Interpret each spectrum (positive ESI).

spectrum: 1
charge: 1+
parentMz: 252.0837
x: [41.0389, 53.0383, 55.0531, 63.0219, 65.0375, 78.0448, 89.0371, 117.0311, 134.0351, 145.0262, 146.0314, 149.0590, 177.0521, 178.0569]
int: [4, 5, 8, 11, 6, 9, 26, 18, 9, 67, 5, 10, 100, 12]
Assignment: Composition C12H14NO5+; not identified further. Estimated probability 0.99. It comes off at 7.2 min. Collision energy 20.
Peak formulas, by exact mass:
41.0389 = C3H5+
53.0383 = C4H5+ (loss of C8H9NO5)
55.0531 = C4H7+ (loss of C8H7NO5)
63.0219 = C5H3+ (loss of C7H11NO5)
65.0375 = C5H5+ (loss of C7H9NO5)
89.0371 = C7H5+ (loss of C5H9NO5)
117.0311 = C8H5O+ (loss of C4H9NO4)
145.0262 = C9H5O2+ (loss of C3H9NO3)
149.0590 = C9H9O2+ (loss of C3H5NO3)
177.0521 = C10H9O3+ (loss of C2H5NO2)

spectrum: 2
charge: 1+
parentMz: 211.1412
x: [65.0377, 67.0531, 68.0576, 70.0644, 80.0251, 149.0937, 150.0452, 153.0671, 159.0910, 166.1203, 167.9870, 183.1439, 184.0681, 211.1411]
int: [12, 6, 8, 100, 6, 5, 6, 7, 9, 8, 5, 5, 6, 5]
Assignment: Composition C11H19N2O2+; not identified further. Estimated probability 0.94. It comes off at 7.3 min. Collision energy 20.
Peak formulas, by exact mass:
65.0377 = C5H5+ (loss of C6H14N2O2)
67.0531 = C5H7+ (loss of C6H12N2O2)
70.0644 = C4H8N+ (loss of C7H11NO2)
149.0937 = C10H13O+ (loss of CH6N2O)
159.0910 = C10H11N2+ (loss of CH8O2)
166.1203 = C10H16NO+ (loss of CH3NO)
211.1411 = precursor
Possible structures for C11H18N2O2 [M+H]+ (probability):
Cyclo(proline-leucine), CC(C)CC1NC(=O)C2CCCN2C1=O, p=0.43
other, p=0.57

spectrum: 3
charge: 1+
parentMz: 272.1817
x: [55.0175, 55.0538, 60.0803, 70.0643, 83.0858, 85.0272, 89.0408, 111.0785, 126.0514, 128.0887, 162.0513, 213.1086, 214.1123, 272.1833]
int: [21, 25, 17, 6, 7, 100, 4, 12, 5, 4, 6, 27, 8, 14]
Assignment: Composition C14H26NO4+; not identified further. Likely class: Fatty Acyls. Estimated probability 1.00. It comes off at 7.3 min. Collision energy 20.
Peak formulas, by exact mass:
55.0175 = C3H3O+
55.0538 = C4H7+
60.0803 = C3H10N+
70.0643 = C4H8N+
83.0858 = C6H11+ (loss of C8H15NO4)
85.0272 = C4H5O2+ (loss of C10H21NO2)
111.0785 = C7H11O+ (loss of C7H15NO3)
213.1086 = C11H17O4+ (loss of C3H9N)
272.1833 = precursor

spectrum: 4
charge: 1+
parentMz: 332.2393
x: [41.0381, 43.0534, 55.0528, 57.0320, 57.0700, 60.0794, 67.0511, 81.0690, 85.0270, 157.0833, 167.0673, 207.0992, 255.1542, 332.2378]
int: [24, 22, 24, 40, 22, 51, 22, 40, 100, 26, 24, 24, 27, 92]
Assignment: acylcarnitine; CAR 10:0;O; C17H33NO5; [M+H]+. Only the carbons, unsaturation and extra oxygens of the chain are known. It comes off at 7.3 min. Collision energy 20.
Peak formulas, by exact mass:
41.0381 = C3H5+
43.0534 = C3H7+
55.0528 = C4H7+
57.0320 = C3H5O+
57.0700 = C4H9+
60.0794 = C3H10N+
81.0690 = C6H9+
85.0270 = C4H5O2+
157.0833 = C8H13O3+ (loss of C9H21NO2)
332.2378 = precursor

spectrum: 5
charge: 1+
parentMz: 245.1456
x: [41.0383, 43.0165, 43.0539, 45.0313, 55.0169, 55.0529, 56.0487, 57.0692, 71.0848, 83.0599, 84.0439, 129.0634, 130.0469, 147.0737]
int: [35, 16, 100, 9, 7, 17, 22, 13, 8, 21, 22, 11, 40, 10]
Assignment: C11H21N2O4+; most likely C11H20N2O4 as [M+H]+. No structure assigned. Likely class: Carboxylic acids and derivatives. Estimated probability 0.95. It comes off at 7.3 min. Collision energy 20.
Peak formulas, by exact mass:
41.0383 = C3H5+
43.0165 = C2H3O+
43.0539 = C3H7+
55.0169 = C3H3O+ (loss of C8H18N2O3)
55.0529 = C4H7+ (loss of C7H14N2O4)
56.0487 = C3H6N+ (loss of C8H15NO4)
57.0692 = C4H9+ (loss of C7H12N2O4)
71.0848 = C5H11+ (loss of C6H10N2O4)
83.0599 = C4H7N2+ (loss of C7H14O4)
84.0439 = C4H6NO+ (loss of C7H15NO3)
129.0634 = C5H9N2O2+ (loss of C6H12O2)

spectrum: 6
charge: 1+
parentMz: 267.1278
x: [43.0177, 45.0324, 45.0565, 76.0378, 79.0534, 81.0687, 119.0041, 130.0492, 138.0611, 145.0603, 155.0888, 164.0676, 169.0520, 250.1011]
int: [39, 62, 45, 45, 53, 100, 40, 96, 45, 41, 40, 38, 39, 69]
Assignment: C11H20N2NaO4+; most likely C11H20N2O4 as [M+Na]+. No structure assigned. Likely class: Carboxylic acids and derivatives. Another ion of the same compound would help confirm this. Estimated probability 0.91. It comes off at 7.3 min. Collision energy 20.
Peak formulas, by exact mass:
43.0177 = C2H3O+
45.0324 = C2H5O+
76.0378 = C2H6NO2+ (loss of C9H14NNaO2)
79.0534 = C6H7+ (loss of C5H13N2NaO4)
130.0492 = C5H8NO3+ (loss of C6H12NNaO)
164.0676 = C7H11NNaO2+ (loss of C4H9NO2)
250.1011 = C11H17NNaO4+ (loss of NH3)

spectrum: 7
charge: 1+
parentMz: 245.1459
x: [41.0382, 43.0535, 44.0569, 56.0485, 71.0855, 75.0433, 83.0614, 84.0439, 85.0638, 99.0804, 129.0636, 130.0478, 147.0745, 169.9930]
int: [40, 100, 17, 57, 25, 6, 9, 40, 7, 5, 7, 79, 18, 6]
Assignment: C11H21N2O4+; most likely C11H20N2O4 as [M+H]+. No structure assigned. Likely class: Carboxylic acids and derivatives. Estimated probability 0.98. It comes off at 7.3 min. Collision energy 20.
Peak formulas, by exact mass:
41.0382 = C3H5+
43.0535 = C3H7+
56.0485 = C3H6N+ (loss of C8H15NO4)
71.0855 = C5H11+ (loss of C6H10N2O4)
75.0433 = C3H7O2+ (loss of C8H14N2O2)
83.0614 = C4H7N2+ (loss of C7H14O4)
84.0439 = C4H6NO+ (loss of C7H15NO3)
85.0638 = C5H9O+ (loss of C6H12N2O3)
99.0804 = C6H11O+ (loss of C5H10N2O3)
129.0636 = C5H9N2O2+ (loss of C6H12O2)
130.0478 = C5H8NO3+ (loss of C6H13NO)
147.0745 = C5H11N2O3+ (loss of C6H10O)

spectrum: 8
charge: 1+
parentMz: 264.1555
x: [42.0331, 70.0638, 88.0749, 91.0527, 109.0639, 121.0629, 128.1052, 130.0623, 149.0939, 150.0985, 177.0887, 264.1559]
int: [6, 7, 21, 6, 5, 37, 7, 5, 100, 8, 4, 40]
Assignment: C15H22NO3+; most likely C15H21NO3 as [M+H]+. No structure assigned. Likely class: Organooxygen compounds. Estimated probability 0.94. It comes off at 7.4 min. Collision energy 20.
Peak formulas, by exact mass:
42.0331 = C2H4N+
70.0638 = C4H8N+ (loss of C11H14O3)
88.0749 = C4H10NO+ (loss of C11H12O2)
91.0527 = C7H7+ (loss of C8H15NO3)
109.0639 = C7H9O+ (loss of C8H13NO2)
121.0629 = C8H9O+ (loss of C7H13NO2)
128.1052 = C7H14NO+ (loss of C8H8O2)
149.0939 = C10H13O+ (loss of C5H9NO2)
177.0887 = C11H13O2+ (loss of C4H9NO)
264.1559 = precursor
Possible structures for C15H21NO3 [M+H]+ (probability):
1-(4-methoxyphenyl)-2-methyl-2-morpholin-4-ylpropan-1-one, COc1ccc(C(=O)C(C)(C)N2CCOCC2)cc1, p=0.49
1-(3-methoxyphenyl)-2-methyl-2-morpholin-4-ylpropan-1-one, COc1cccc(C(=O)C(C)(C)N2CCOCC2)c1, p=0.26
other, p=0.25

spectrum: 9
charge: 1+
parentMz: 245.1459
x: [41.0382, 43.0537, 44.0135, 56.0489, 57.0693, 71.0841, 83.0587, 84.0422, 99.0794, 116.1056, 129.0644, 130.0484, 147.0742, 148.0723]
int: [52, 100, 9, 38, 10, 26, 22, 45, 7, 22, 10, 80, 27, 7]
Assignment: C11H21N2O4+; most likely C11H20N2O4 as [M+H]+. No structure assigned. Likely class: Carboxylic acids and derivatives. Estimated probability 0.98. It comes off at 7.4 min. Collision energy 20.
Peak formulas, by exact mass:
41.0382 = C3H5+
43.0537 = C3H7+
44.0135 = CH2NO+
56.0489 = C3H6N+ (loss of C8H15NO4)
57.0693 = C4H9+ (loss of C7H12N2O4)
71.0841 = C5H11+ (loss of C6H10N2O4)
83.0587 = C4H7N2+ (loss of C7H14O4)
84.0422 = C4H6NO+ (loss of C7H15NO3)
99.0794 = C6H11O+ (loss of C5H10N2O3)
116.1056 = C6H14NO+ (loss of C5H7NO3)
129.0644 = C5H9N2O2+ (loss of C6H12O2)
130.0484 = C5H8NO3+ (loss of C6H13NO)
147.0742 = C5H11N2O3+ (loss of C6H10O)

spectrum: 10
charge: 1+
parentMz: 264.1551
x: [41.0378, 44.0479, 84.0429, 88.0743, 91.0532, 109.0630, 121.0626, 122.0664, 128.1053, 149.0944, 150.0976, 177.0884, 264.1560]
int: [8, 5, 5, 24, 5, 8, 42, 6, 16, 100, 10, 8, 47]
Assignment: C15H22NO3+; most likely C15H21NO3 as [M+H]+. No structure assigned. Likely class: Organooxygen compounds. Estimated probability 0.94. It comes off at 7.4 min. Collision energy 20.
Peak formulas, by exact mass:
41.0378 = C3H5+
44.0479 = C2H6N+
84.0429 = C4H6NO+ (loss of C11H16O2)
88.0743 = C4H10NO+ (loss of C11H12O2)
91.0532 = C7H7+ (loss of C8H15NO3)
109.0630 = C7H9O+ (loss of C8H13NO2)
121.0626 = C8H9O+ (loss of C7H13NO2)
128.1053 = C7H14NO+ (loss of C8H8O2)
149.0944 = C10H13O+ (loss of C5H9NO2)
177.0884 = C11H13O2+ (loss of C4H9NO)
264.1560 = precursor
Possible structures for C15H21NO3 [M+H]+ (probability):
1-(4-methoxyphenyl)-2-methyl-2-morpholin-4-ylpropan-1-one, COc1ccc(C(=O)C(C)(C)N2CCOCC2)cc1, p=0.49
1-(3-methoxyphenyl)-2-methyl-2-morpholin-4-ylpropan-1-one, COc1cccc(C(=O)C(C)(C)N2CCOCC2)c1, p=0.26
other, p=0.25

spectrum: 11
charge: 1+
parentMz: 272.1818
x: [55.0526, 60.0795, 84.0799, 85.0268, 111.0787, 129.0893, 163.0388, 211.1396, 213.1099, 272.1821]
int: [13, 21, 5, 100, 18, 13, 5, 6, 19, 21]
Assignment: Composition C14H26NO4+; not identified further. Likely class: Fatty Acyls. Estimated probability 1.00. It comes off at 7.5 min. Collision energy 20.
Peak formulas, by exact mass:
55.0526 = C4H7+
60.0795 = C3H10N+
84.0799 = C5H10N+ (loss of C9H16O4)
85.0268 = C4H5O2+ (loss of C10H21NO2)
111.0787 = C7H11O+ (loss of C7H15NO3)
129.0893 = C7H13O2+ (loss of C7H13NO2)
213.1099 = C11H17O4+ (loss of C3H9N)
272.1821 = precursor

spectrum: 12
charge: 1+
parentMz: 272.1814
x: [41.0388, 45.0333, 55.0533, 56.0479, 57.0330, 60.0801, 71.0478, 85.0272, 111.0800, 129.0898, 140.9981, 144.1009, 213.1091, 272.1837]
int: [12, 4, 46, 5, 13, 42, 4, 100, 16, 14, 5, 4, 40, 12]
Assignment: Composition C14H26NO4+; not identified further. Likely class: Fatty Acyls. Estimated probability 1.00. It comes off at 7.5 min. Collision energy 20.
Peak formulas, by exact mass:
41.0388 = C3H5+
45.0333 = C2H5O+
55.0533 = C4H7+
56.0479 = C3H6N+
57.0330 = C3H5O+
60.0801 = C3H10N+
71.0478 = C4H7O+
85.0272 = C4H5O2+ (loss of C10H21NO2)
111.0800 = C7H11O+ (loss of C7H15NO3)
129.0898 = C7H13O2+ (loss of C7H13NO2)
144.1009 = C7H14NO2+ (loss of C7H12O2)
213.1091 = C11H17O4+ (loss of C3H9N)
272.1837 = precursor

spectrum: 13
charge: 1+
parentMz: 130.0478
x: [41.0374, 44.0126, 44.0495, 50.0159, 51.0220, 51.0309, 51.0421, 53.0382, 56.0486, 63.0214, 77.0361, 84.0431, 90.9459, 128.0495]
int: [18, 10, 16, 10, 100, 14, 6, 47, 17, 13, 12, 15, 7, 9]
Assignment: C5H8NO3+; most likely C5H7NO3 as [M+H]+. No structure assigned. Estimated probability 0.95. It comes off at 7.8 min. Collision energy 20.
Peak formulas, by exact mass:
41.0374 = C3H5+ (loss of C2H3NO3)
44.0126 = CH2NO+ (loss of C4H6O2)
44.0495 = C2H6N+ (loss of C3H2O3)
51.0220 = C4H3+ (loss of CH5NO3)
53.0382 = C4H5+ (loss of CH3NO3)
56.0486 = C3H6N+ (loss of C2H2O3)
84.0431 = C4H6NO+ (loss of CH2O2)
Possible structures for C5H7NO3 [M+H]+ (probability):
Pyroglutamic acid, O=C1CCC(C(=O)O)N1, p=0.09
4-hydroxy-2,3-dihydro-1H-pyrrole-2-carboxylic acid, O=C(O)C1CC(O)=CN1, p=0.04
other, p=0.87

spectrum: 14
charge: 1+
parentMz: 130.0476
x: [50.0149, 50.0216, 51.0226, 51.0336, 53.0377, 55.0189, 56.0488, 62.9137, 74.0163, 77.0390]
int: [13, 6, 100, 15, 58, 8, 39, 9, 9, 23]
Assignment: C5H8NO3+; most likely C5H7NO3 as [M+H]+. No structure assigned. Estimated probability 0.96. It comes off at 7.8 min. Collision energy 20.
Peak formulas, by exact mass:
51.0226 = C4H3+ (loss of CH5NO3)
53.0377 = C4H5+ (loss of CH3NO3)
55.0189 = C3H3O+ (loss of C2H5NO2)
56.0488 = C3H6N+ (loss of C2H2O3)
Possible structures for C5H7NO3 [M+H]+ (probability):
Pyroglutamic acid, O=C1CCC(C(=O)O)N1, p=0.09
4-hydroxy-2,3-dihydro-1H-pyrrole-2-carboxylic acid, O=C(O)C1CC(O)=CN1, p=0.04
other, p=0.87

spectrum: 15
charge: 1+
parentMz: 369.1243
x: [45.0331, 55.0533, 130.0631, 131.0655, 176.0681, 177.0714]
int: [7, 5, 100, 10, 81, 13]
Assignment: C16H21N2O8+; most likely C16H17NO8 as [M+NH4]+. No structure assigned. Estimated probability 0.93. It comes off at 7.8 min. Collision energy 20.
Peak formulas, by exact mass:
45.0331 = C2H5O+
55.0533 = C4H7+
130.0631 = C9H8N+
176.0681 = C10H10NO2+ (loss of C6H11NO6)
Possible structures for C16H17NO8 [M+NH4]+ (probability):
Indolylacetylglucuronide, O=C(Cc1c[nH]c2ccccc12)OC1OC(C(=O)O)C(O)C(O)C1O, p=0.33
other, p=0.67

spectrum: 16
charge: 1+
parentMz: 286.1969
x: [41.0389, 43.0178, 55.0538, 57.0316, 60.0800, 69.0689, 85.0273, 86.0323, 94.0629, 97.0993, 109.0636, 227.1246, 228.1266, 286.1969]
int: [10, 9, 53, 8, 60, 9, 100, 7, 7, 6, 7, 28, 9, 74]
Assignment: Composition C13H29NNaO4+; not identified further. Another ion of the same compound would help confirm this. Estimated probability 0.91. It comes off at 7.8 min. Collision energy 20.
Peak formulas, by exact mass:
41.0389 = C3H5+
43.0178 = C2H3O+
55.0538 = C4H7+
57.0316 = C3H5O+
60.0800 = C3H10N+
69.0689 = C5H9+
97.0993 = C7H13+ (loss of C6H16NNaO4)
227.1246 = C10H20NaO4+ (loss of C3H9N)
286.1969 = precursor

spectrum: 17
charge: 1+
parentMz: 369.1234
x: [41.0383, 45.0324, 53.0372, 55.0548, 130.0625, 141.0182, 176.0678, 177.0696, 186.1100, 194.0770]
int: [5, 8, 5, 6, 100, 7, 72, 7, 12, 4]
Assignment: C16H21N2O8+; most likely C16H17NO8 as [M+NH4]+. No structure assigned. Estimated probability 0.92. It comes off at 7.8 min. Collision energy 20.
Peak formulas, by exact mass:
41.0383 = C3H5+
45.0324 = C2H5O+
53.0372 = C4H5+
55.0548 = C4H7+
141.0182 = C6H5O4+
186.1100 = C9H16NO3+ (loss of C7H5NO5)
Possible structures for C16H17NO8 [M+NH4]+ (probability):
Indolylacetylglucuronide, O=C(Cc1c[nH]c2ccccc12)OC1OC(C(=O)O)C(O)C(O)C1O, p=0.33
other, p=0.67

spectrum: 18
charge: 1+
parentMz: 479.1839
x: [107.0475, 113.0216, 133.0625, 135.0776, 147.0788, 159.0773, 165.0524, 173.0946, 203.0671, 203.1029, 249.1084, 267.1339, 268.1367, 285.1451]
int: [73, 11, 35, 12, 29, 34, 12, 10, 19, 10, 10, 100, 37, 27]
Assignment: C24H31O10+; most likely C24H30O10 as [M+H]+. No structure assigned. Likely class: Lignan glycosides. Estimated probability 0.91. It comes off at 7.9 min. Collision energy 20.
Peak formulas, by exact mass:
107.0475 = C7H7O+
113.0216 = C5H5O3+
133.0625 = C9H9O+
147.0788 = C10H11O+
165.0524 = C9H9O3+
173.0946 = C12H13O+
203.0671 = C12H11O3+
249.1084 = C14H17O4+
267.1339 = C18H19O2+
285.1451 = C18H21O3+ (loss of C6H10O7)
Possible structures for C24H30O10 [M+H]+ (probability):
Enterodiol glucuronide, O=C(O)C1OC(Oc2cccc(CC(CO)C(CO)Cc3cccc(O)c3)c2)C(O)C(O)C1O, p=0.11
other, p=0.89

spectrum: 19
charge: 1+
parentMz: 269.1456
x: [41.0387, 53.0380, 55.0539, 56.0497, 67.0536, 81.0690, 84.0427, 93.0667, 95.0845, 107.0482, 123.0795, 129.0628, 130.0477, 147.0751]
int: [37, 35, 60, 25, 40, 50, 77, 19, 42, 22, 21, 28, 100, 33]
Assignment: C13H21N2O4+; most likely C13H20N2O4 as [M+H]+. No structure assigned. Likely class: Carboxylic acids and derivatives. Estimated probability 0.94. It comes off at 7.9 min. Collision energy 20.
Peak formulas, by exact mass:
41.0387 = C3H5+
53.0380 = C4H5+
55.0539 = C4H7+
56.0497 = C3H6N+
67.0536 = C5H7+
81.0690 = C6H9+ (loss of C7H12N2O4)
84.0427 = C4H6NO+ (loss of C9H15NO3)
93.0667 = C2H9N2O2+ (loss of C11H12O2)
95.0845 = C7H11+ (loss of C6H10N2O4)
107.0482 = C7H7O+ (loss of C6H14N2O3)
123.0795 = C8H11O+ (loss of C5H10N2O3)
130.0477 = C5H8NO3+ (loss of C8H13NO)
147.0751 = C5H11N2O3+ (loss of C8H10O)

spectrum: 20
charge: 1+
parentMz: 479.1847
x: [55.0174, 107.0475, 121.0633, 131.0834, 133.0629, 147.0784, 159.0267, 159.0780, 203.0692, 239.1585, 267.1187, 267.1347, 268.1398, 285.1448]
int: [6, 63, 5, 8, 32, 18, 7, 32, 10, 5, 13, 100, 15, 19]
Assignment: C24H31O10+; most likely C24H30O10 as [M+H]+. No structure assigned. Likely class: Lignan glycosides. Estimated probability 0.91. It comes off at 7.9 min. Collision energy 20.
Peak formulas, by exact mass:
55.0174 = C3H3O+
107.0475 = C7H7O+
121.0633 = C8H9O+
131.0834 = C10H11+
133.0629 = C9H9O+
147.0784 = C10H11O+
159.0267 = C6H7O5+
159.0780 = C11H11O+
203.0692 = C12H11O3+
267.1187 = C14H19O5+
267.1347 = C18H19O2+
285.1448 = C18H21O3+ (loss of C6H10O7)
Possible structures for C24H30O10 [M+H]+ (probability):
Enterodiol glucuronide, O=C(O)C1OC(Oc2cccc(CC(CO)C(CO)Cc3cccc(O)c3)c2)C(O)C(O)C1O, p=0.11
other, p=0.89

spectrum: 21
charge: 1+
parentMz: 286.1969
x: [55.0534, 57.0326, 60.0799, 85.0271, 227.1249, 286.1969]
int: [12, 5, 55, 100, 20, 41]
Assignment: Composition C15H28NO4+; not identified further. Likely class: Fatty Acyls. Estimated probability 1.00. It comes off at 7.9 min. Collision energy 20.
Peak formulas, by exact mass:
55.0534 = C4H7+
57.0326 = C3H5O+
60.0799 = C3H10N+
85.0271 = C4H5O2+
227.1249 = C12H19O4+ (loss of C3H9N)
286.1969 = precursor

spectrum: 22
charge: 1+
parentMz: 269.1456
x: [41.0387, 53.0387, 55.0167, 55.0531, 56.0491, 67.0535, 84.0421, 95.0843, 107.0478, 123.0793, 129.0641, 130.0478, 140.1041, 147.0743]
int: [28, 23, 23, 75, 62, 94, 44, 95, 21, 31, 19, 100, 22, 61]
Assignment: C13H21N2O4+; most likely C13H20N2O4 as [M+H]+. No structure assigned. Likely class: Carboxylic acids and derivatives. Estimated probability 0.94. It comes off at 7.9 min. Collision energy 20.
Peak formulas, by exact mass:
41.0387 = C3H5+
53.0387 = C4H5+
55.0167 = C3H3O+
55.0531 = C4H7+
56.0491 = C3H6N+
67.0535 = C5H7+
84.0421 = C4H6NO+ (loss of C9H15NO3)
95.0843 = C7H11+ (loss of C6H10N2O4)
107.0478 = C7H7O+ (loss of C6H14N2O3)
123.0793 = C8H11O+ (loss of C5H10N2O3)
129.0641 = C5H9N2O2+ (loss of C8H12O2)
130.0478 = C5H8NO3+ (loss of C8H13NO)
147.0743 = C5H11N2O3+ (loss of C8H10O)

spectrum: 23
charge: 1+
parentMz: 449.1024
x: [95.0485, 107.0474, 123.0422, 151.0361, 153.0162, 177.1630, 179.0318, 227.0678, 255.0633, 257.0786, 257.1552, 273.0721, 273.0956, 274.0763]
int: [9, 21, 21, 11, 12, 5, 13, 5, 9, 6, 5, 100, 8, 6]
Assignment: Composition C21H21O11+; not identified further. Estimated probability 0.99. It comes off at 8.1 min. Collision energy 20.
Peak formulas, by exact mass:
95.0485 = C6H7O+
107.0474 = C7H7O+
123.0422 = C7H7O2+
153.0162 = C7H5O4+
179.0318 = C9H7O4+
227.0678 = C14H11O3+
255.0633 = C15H11O4+ (loss of C6H10O7)
257.0786 = C15H13O4+ (loss of C6H8O7)
273.0721 = C15H13O5+ (loss of C6H8O6)

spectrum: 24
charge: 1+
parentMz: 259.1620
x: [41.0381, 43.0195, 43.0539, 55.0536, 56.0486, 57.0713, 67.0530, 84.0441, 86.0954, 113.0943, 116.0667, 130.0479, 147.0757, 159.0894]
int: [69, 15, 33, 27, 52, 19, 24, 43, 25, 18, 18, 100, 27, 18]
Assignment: C12H23N2O4+; most likely C12H22N2O4 as [M+H]+. No structure assigned. Likely class: Carboxylic acids and derivatives. Estimated probability 0.94. It comes off at 8.1 min. Collision energy 20.
Peak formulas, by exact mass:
41.0381 = C3H5+
43.0195 = C2H3O+
43.0539 = C3H7+
55.0536 = C4H7+
56.0486 = C3H6N+
57.0713 = C4H9+
67.0530 = C5H7+ (loss of C7H16N2O4)
84.0441 = C4H6NO+ (loss of C8H17NO3)
86.0954 = C5H12N+ (loss of C7H11NO4)
113.0943 = C7H13O+ (loss of C5H10N2O3)
130.0479 = C5H8NO3+ (loss of C7H15NO)
147.0757 = C5H11N2O3+ (loss of C7H12O)
159.0894 = C10H11N2+ (loss of C2H12O4)
Possible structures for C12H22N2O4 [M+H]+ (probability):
Gln-C7:0, CCCCCCC(=O)NC(CCC(N)=O)C(=O)O, p=0.07
4-methylhexanoylglutamine, CCC(C)CCC(=O)NC(CCC(N)=O)C(=O)O, p=0.03
other, p=0.90

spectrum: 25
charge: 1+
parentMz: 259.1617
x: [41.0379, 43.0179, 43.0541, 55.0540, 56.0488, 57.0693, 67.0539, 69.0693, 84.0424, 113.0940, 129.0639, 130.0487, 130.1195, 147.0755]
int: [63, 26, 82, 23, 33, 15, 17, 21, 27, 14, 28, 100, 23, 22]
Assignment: C12H23N2O4+; most likely C12H22N2O4 as [M+H]+. No structure assigned. Likely class: Carboxylic acids and derivatives. Estimated probability 0.95. It comes off at 8.1 min. Collision energy 20.
Peak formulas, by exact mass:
41.0379 = C3H5+
43.0179 = C2H3O+
43.0541 = C3H7+
55.0540 = C4H7+
56.0488 = C3H6N+
57.0693 = C4H9+
67.0539 = C5H7+ (loss of C7H16N2O4)
69.0693 = C5H9+ (loss of C7H14N2O4)
84.0424 = C4H6NO+ (loss of C8H17NO3)
113.0940 = C7H13O+ (loss of C5H10N2O3)
129.0639 = C5H9N2O2+ (loss of C7H14O2)
130.0487 = C5H8NO3+ (loss of C7H15NO)
147.0755 = C5H11N2O3+ (loss of C7H12O)
Possible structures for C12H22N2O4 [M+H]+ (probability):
Gln-C7:0, CCCCCCC(=O)NC(CCC(N)=O)C(=O)O, p=0.07
4-methylhexanoylglutamine, CCC(C)CCC(=O)NC(CCC(N)=O)C(=O)O, p=0.03
other, p=0.90

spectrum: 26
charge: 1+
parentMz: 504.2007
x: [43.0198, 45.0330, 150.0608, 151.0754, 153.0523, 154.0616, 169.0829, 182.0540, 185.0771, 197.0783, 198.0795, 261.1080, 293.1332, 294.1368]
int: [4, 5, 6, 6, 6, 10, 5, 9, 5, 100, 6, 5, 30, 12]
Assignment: C22H34NO12+; most likely C22H30O12 as [M+NH4]+. No structure assigned. Estimated probability 0.92. It comes off at 8.3 min. Collision energy 20.
Peak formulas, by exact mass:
45.0330 = C2H5O+
151.0754 = C9H11O2+
153.0523 = C8H9O3+
197.0783 = C10H13O4+
261.1080 = C15H17O4+

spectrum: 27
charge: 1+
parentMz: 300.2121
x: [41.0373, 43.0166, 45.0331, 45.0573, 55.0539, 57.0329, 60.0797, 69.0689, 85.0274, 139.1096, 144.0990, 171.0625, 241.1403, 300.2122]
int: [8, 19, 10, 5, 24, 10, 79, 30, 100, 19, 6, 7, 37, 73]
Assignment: Composition C16H30NO4+; not identified further. Likely class: Fatty Acyls. Estimated probability 1.00. It comes off at 8.3 min. Collision energy 20.
Peak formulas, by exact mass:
41.0373 = C3H5+
43.0166 = C2H3O+
45.0331 = C2H5O+
55.0539 = C4H7+
57.0329 = C3H5O+
60.0797 = C3H10N+
69.0689 = C5H9+
85.0274 = C4H5O2+
139.1096 = C9H15O+ (loss of C7H15NO3)
171.0625 = C8H11O4+ (loss of C8H19N)
241.1403 = C13H21O4+ (loss of C3H9N)
300.2122 = precursor

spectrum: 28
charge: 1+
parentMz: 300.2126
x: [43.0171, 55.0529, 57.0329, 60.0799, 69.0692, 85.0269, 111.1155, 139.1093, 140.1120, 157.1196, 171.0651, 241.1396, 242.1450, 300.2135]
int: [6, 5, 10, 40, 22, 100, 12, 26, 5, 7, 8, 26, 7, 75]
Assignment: Composition C16H30NO4+; not identified further. Likely class: Fatty Acyls. Estimated probability 1.00. It comes off at 8.3 min. Collision energy 20.
Peak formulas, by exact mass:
43.0171 = C2H3O+
55.0529 = C4H7+
57.0329 = C3H5O+
60.0799 = C3H10N+
69.0692 = C5H9+
85.0269 = C4H5O2+
111.1155 = C8H15+ (loss of C8H15NO4)
139.1093 = C9H15O+ (loss of C7H15NO3)
171.0651 = C8H11O4+ (loss of C8H19N)
241.1396 = C13H21O4+ (loss of C3H9N)
300.2135 = precursor

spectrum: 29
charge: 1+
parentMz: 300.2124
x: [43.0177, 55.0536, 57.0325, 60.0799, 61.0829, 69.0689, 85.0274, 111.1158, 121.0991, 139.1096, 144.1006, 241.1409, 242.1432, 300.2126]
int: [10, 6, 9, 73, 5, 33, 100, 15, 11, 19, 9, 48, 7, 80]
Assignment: Composition C16H30NO4+; not identified further. Likely class: Fatty Acyls. Estimated probability 1.00. It comes off at 8.3 min. Collision energy 20.
Peak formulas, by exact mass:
43.0177 = C2H3O+
55.0536 = C4H7+
57.0325 = C3H5O+
60.0799 = C3H10N+
69.0689 = C5H9+
85.0274 = C4H5O2+
111.1158 = C8H15+ (loss of C8H15NO4)
121.0991 = C9H13+ (loss of C7H17NO4)
139.1096 = C9H15O+ (loss of C7H15NO3)
144.1006 = C7H14NO2+ (loss of C9H16O2)
241.1409 = C13H21O4+ (loss of C3H9N)
300.2126 = precursor

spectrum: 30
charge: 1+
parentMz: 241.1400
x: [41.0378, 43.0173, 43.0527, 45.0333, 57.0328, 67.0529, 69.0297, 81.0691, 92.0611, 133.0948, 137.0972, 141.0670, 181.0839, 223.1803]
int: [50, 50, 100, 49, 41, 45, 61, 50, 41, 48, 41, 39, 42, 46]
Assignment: Composition C13H21O4+; not identified further. May be an in-source fragment. Estimated probability 0.98. It comes off at 8.3 min. Collision energy 20.
Peak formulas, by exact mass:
41.0378 = C3H5+
43.0173 = C2H3O+ (loss of C11H18O3)
43.0527 = C3H7+ (loss of C10H14O4)
45.0333 = C2H5O+ (loss of C11H16O3)
57.0328 = C3H5O+ (loss of C10H16O3)
67.0529 = C5H7+ (loss of C8H14O4)
81.0691 = C6H9+ (loss of C7H12O4)
137.0972 = C9H13O+ (loss of C4H8O3)
181.0839 = C10H13O3+ (loss of C3H8O)

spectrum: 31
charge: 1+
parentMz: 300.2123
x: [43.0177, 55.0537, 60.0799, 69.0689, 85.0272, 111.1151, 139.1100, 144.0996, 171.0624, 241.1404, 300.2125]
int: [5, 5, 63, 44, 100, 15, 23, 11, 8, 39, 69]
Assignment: Composition C16H30NO4+; not identified further. Likely class: Fatty Acyls. Estimated probability 1.00. It comes off at 8.3 min. Collision energy 20.
Peak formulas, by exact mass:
43.0177 = C2H3O+
55.0537 = C4H7+
60.0799 = C3H10N+
69.0689 = C5H9+
85.0272 = C4H5O2+
111.1151 = C8H15+ (loss of C8H15NO4)
139.1100 = C9H15O+ (loss of C7H15NO3)
144.0996 = C7H14NO2+ (loss of C9H16O2)
171.0624 = C8H11O4+ (loss of C8H19N)
241.1404 = C13H21O4+ (loss of C3H9N)
300.2125 = precursor

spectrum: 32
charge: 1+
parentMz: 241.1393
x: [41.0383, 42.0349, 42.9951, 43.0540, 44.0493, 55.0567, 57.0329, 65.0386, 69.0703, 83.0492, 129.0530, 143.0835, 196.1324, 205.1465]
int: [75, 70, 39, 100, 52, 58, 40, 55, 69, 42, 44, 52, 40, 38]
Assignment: Composition C13H21O4+; not identified further. May be an in-source fragment. Estimated probability 0.98. It comes off at 8.4 min. Collision energy 20.
Peak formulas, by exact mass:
41.0383 = C3H5+
43.0540 = C3H7+ (loss of C10H14O4)
57.0329 = C3H5O+ (loss of C10H16O3)
65.0386 = C5H5+ (loss of C8H16O4)
69.0703 = C5H9+ (loss of C8H12O4)
83.0492 = C5H7O+ (loss of C8H14O3)
129.0530 = C6H9O3+ (loss of C7H12O)
143.0835 = C11H11+ (loss of C2H10O4)

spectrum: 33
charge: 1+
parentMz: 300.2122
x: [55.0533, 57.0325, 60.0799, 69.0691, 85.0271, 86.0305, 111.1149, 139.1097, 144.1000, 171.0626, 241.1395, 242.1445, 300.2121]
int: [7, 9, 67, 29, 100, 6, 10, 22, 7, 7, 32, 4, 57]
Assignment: Composition C16H30NO4+; not identified further. Likely class: Fatty Acyls. Estimated probability 1.00. It comes off at 8.4 min. Collision energy 20.
Peak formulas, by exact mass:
55.0533 = C4H7+
57.0325 = C3H5O+
60.0799 = C3H10N+
69.0691 = C5H9+
85.0271 = C4H5O2+
111.1149 = C8H15+ (loss of C8H15NO4)
139.1097 = C9H15O+ (loss of C7H15NO3)
144.1000 = C7H14NO2+ (loss of C9H16O2)
171.0626 = C8H11O4+ (loss of C8H19N)
241.1395 = C13H21O4+ (loss of C3H9N)
300.2121 = precursor

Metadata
Source: Homo sapiens
Mass spectrometer: Bruker TIMS tof MS
Sample: material: urine; extract: FASP filtrate; chromatography: Reversed phase; Bruker Intensity Solo 1.8 C18-2 (2.1 × 100 mm 1.8 μm 90 Å); factor: Metabolite peak Area; sample source: Urine
Data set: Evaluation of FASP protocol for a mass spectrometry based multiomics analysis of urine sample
